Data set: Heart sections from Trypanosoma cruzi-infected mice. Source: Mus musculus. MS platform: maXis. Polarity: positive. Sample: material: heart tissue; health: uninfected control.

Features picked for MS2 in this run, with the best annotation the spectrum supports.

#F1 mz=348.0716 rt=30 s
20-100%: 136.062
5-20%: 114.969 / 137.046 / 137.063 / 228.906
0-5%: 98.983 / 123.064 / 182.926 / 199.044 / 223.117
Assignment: C10H15N5O7P+; most likely C10H14N5O7P as [M+H]+. No structure assigned. Class: Purine nucleotides. Estimated probability 0.97.
Possible structures for C10H14N5O7P [M+H]+ (probability): 46% 2'-Adenylic acid, Nc1ncnc2c1ncn2C1OC(CO)C(O)C1OP(=O)(O)O | 10% 3'-AMP, Nc1ncnc2c1ncn2C1OC(CO)C(OP(=O)(O)O)C1O | 4% adenosine 5'-monophosphate, Nc1ncnc2c1ncn2C1OC(COP(=O)(O)O)C(O)C1O | 40% not listed

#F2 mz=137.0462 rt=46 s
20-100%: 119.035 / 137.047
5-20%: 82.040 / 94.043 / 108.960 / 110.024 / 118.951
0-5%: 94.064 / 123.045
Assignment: Assigned ions: 119.035 C5H3N4+, 82.040 C3H4N3+. C5H5N4O+; most likely C5H4N4O as [M+H]+. No structure assigned. Estimated probability 0.99.
Possible structures for C5H4N4O [M+H]+ (probability): 49% Hypoxanthine, Oc1ncnc2nc[nH]c12 | 6% 2-Hydroxypurine, O=c1ncc2[nH]cnc2[nH]1 | 3% 9-hydroxypurine, On1cnc2cncnc21 | 42% not listed

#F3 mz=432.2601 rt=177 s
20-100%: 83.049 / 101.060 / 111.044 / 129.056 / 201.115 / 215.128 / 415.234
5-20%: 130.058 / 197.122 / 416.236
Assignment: Assigned ions: 415.234 C21H35O8+, 215.128 C11H19O4+, 129.056 C6H9O3+, 111.044 C6H7O2+, 101.060 C5H9O2+, 83.049 C5H7O+. The ion is C21H38NO8+. Estimated probability 0.98.

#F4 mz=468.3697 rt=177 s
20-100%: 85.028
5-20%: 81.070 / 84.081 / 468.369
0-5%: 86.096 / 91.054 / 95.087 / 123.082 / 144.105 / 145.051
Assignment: Fragment formulas: 85.028 C4H5O2+, 84.081 C5H10N+, 81.070 C6H9+. The ion is C27H50NO5+. Class: Fatty Acyls. Estimated probability 0.93.

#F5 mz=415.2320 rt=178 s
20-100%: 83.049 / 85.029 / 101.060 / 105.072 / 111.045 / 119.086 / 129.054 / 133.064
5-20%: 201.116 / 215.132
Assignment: The ion is C21H35O8+. This ion alone may not settle the call. Estimated probability 0.94.

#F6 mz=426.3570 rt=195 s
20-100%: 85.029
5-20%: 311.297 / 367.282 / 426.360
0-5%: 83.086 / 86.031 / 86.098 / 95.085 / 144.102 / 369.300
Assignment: Main product ions: 369.300 C22H41O4+, 367.282 C22H39O4+, 311.297 C20H39O2+, 144.102 C7H14NO2+, 85.029 C4H5O2+. The ion is C25H48NO4+. Class: Fatty Acyls. Estimated probability 1.00.

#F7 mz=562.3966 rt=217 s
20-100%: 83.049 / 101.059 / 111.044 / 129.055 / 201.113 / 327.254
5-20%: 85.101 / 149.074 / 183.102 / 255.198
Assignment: Fragment formulas: 129.055 C6H9O3+, 111.044 C6H7O2+, 101.059 C5H9O2+. C29H56NO9+; most likely C29H52O9 as [M+NH4]+. No structure assigned. Estimated probability 0.92.

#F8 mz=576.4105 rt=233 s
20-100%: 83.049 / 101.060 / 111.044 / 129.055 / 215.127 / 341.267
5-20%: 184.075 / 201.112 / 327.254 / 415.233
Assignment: Fragments: 341.267 C20H37O4+, 215.127 C11H19O4+, 129.055 C6H9O3+, 111.044 C6H7O2+, 101.060 C5H9O2+, 83.049 C5H7O+. C30H58NO9+; most likely C30H54O9 as [M+NH4]+. No structure assigned. Class: Fatty Acyls. Estimated probability 0.96.

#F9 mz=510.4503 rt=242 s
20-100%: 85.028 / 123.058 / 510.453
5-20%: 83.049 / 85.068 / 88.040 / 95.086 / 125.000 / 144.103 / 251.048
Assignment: Main product ions: 95.086 C7H11+, 85.028 C4H5O2+. Lipid: CAR 24:1 (C31H59NO4, [M+H]+).

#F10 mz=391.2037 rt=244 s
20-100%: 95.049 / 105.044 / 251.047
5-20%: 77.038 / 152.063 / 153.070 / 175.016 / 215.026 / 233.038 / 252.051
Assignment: Fragment formulas: 251.047 C12H12O4P+, 233.038 C12H10O3P+, 95.049 C6H7O+. C22H32O4P+; most likely C22H31O4P as [M+H]+. No structure assigned. Class: Organic phosphoric acids and derivatives. Estimated probability 0.97.
Possible structures for C22H31O4P [M+H]+ (probability): 30% Isodecyl diphenyl phosphate, CC(C)CCCCCCCOP(=O)(Oc1ccccc1)Oc1ccccc1 | 6% decyl diphenyl phosphate, CCCCCCCCCCOP(=O)(Oc1ccccc1)Oc1ccccc1 | 3% 2,2-diethylhexyl diphenyl phosphate, CCCCC(CC)(CC)COP(=O)(Oc1ccccc1)Oc1ccccc1 | 3% 3-ethyloctan-3-yl diphenyl phosphate, CCCCCC(CC)(CC)OP(=O)(Oc1ccccc1)Oc1ccccc1 | 58% not listed

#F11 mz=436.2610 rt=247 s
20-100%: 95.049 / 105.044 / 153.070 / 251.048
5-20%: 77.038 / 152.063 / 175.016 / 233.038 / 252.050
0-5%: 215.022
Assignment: Main product ions: 251.048 C12H12O4P+, 175.016 C6H8O4P+, 153.070 C12H9+, 95.049 C6H7O+, 77.038 C6H5+. C24H39NO4P+; most likely C24H35O4P as [M+NH4]+. No structure assigned. Class: Organic phosphoric acids and derivatives. Estimated probability 0.92.
Possible structures for C24H35O4P [M+NH4]+ (probability): 44% dodecyl diphenyl phosphate, CCCCCCCCCCCCOP(=O)(Oc1ccccc1)Oc1ccccc1 | 5% 10-methylundecyl diphenyl phosphate, CC(C)CCCCCCCCCOP(=O)(Oc1ccccc1)Oc1ccccc1 | 51% not listed

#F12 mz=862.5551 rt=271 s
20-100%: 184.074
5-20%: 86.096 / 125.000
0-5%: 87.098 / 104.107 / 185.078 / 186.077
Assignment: The ion is C46H82NNaO10P+. This ion alone may not settle the call. Estimated probability 0.91.

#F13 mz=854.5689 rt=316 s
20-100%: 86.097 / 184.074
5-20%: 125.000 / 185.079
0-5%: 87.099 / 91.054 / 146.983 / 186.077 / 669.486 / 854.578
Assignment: Lipid PC 42:10 (C50H80NO8P, [M+H]+); chains and positions are not fixed. Estimated probability 0.97.

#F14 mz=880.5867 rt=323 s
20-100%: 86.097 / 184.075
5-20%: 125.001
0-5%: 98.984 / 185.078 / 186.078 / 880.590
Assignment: PC 44:11, C52H82NO8P, [M+H]+; phosphatidylcholine by its class-specific fragments. Only the total of carbons and double bonds is known.

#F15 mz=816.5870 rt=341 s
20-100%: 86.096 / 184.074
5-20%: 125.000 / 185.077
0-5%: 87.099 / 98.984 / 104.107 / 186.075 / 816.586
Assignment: Lipid: PC O-40:8 (C48H82NO7P, [M+H]+).

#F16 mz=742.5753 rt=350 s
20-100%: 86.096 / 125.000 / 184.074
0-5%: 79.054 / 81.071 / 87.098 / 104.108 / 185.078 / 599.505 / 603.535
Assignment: Fragments: 86.096 C5H12N+, 81.071 C6H9+. Level 3: PC O-34:3 | C42H80NO7P | [M+H]+.

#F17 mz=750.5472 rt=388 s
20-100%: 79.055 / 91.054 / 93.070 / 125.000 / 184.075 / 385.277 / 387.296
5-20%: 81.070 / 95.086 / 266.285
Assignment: Peaks explained: 91.054 C7H7+, 79.055 C6H7+. The ion is C43H77NO7P+. Class: Glycerophospholipids. Estimated probability 0.95.
